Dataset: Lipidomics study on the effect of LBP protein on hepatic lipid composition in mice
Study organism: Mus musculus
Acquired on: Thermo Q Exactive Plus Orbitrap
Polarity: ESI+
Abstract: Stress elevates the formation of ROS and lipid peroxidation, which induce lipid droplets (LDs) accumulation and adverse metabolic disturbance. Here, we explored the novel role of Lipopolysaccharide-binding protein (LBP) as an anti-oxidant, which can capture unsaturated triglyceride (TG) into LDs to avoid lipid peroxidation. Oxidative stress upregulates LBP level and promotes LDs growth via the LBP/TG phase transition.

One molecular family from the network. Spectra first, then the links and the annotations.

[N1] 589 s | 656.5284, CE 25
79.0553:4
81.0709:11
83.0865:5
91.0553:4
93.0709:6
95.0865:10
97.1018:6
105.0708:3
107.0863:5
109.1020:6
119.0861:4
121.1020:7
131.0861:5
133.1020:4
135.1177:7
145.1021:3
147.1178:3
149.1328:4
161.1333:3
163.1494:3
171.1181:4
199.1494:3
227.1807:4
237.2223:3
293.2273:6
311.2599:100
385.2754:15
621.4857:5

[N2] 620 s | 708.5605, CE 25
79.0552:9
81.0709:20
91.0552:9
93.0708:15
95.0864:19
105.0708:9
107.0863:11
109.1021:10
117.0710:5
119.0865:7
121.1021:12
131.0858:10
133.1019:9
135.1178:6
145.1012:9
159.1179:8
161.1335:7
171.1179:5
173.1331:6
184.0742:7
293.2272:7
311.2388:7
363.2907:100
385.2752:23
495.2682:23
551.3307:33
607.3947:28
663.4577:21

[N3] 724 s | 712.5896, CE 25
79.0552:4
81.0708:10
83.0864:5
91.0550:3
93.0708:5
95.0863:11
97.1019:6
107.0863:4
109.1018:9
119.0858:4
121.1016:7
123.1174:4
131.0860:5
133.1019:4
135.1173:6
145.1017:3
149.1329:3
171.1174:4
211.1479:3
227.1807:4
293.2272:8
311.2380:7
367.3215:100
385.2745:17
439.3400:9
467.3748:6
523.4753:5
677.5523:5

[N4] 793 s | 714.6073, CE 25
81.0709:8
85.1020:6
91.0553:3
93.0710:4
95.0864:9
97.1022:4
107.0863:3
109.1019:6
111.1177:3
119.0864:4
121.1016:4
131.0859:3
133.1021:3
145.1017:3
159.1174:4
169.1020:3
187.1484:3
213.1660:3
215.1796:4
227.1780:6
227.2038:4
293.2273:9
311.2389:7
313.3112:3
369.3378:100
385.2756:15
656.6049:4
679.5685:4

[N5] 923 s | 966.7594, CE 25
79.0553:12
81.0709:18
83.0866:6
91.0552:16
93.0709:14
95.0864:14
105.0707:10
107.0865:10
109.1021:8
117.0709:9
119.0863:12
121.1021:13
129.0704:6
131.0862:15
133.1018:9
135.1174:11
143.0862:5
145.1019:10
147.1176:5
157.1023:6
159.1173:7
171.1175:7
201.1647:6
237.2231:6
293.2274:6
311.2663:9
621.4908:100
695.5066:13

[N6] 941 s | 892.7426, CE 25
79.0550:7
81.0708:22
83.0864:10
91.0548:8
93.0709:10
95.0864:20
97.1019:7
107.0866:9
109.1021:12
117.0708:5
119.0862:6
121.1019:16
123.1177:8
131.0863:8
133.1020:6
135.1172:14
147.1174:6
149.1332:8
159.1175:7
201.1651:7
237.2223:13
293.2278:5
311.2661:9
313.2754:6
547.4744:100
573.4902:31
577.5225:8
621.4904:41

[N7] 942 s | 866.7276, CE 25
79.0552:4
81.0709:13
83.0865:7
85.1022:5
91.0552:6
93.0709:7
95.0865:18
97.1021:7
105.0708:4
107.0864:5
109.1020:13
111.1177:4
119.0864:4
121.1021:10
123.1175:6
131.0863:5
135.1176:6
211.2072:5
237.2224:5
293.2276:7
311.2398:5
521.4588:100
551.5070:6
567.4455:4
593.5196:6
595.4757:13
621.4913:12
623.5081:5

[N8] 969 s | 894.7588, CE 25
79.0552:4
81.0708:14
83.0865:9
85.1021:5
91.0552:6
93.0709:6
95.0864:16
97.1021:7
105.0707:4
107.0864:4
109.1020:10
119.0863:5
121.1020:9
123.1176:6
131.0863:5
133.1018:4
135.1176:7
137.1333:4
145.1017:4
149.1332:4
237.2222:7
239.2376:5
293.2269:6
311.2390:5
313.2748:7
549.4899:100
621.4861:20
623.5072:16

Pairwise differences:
N1 to N3: +56.0612, +C4H8
N1 to N5: +310.2310, +C22H30O
N1 to N8: +238.2304, +C16H30O
N1 to N6: +236.2142, +C16H28O
N1 to N7: +210.1992, +C14H26O
N1 to N4: +58.0789, +C4H10
N1 to N2: +52.0321, +C4H4

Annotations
N3: Fragments: 523.4753 C33H63O4+, 135.1173 C10H15+, 109.1018 C8H13+, 97.1019 C7H13+, 95.0863 C7H11+, 81.0708 C6H9+. Lipid: DG 20:1_22:6 (C45H74O5, [M+NH4]+).
N1: Ion formula probably C41H70NO5+.
N5: [M+NH4]+ of TG 60:13, C63H96O6 (rule-based lipid annotation). Only the total of carbons and double bonds is known.
N8: Level 3: TG 54:7 | C57H96O6 | [M+NH4]+.
N6: Level 3: TG 54:8 | C57H94O6 | [M+NH4]+.
N7: Lipid: TG 52:7 (C55H92O6, [M+NH4]+).
N4: Level 3: DG 20:0_22:6 | C45H76O5 | [M+NH4]+. Double-bond positions are not determined.
N2: Level 3: DG 20:3_22:6 | C45H70O5 | [M+NH4]+.
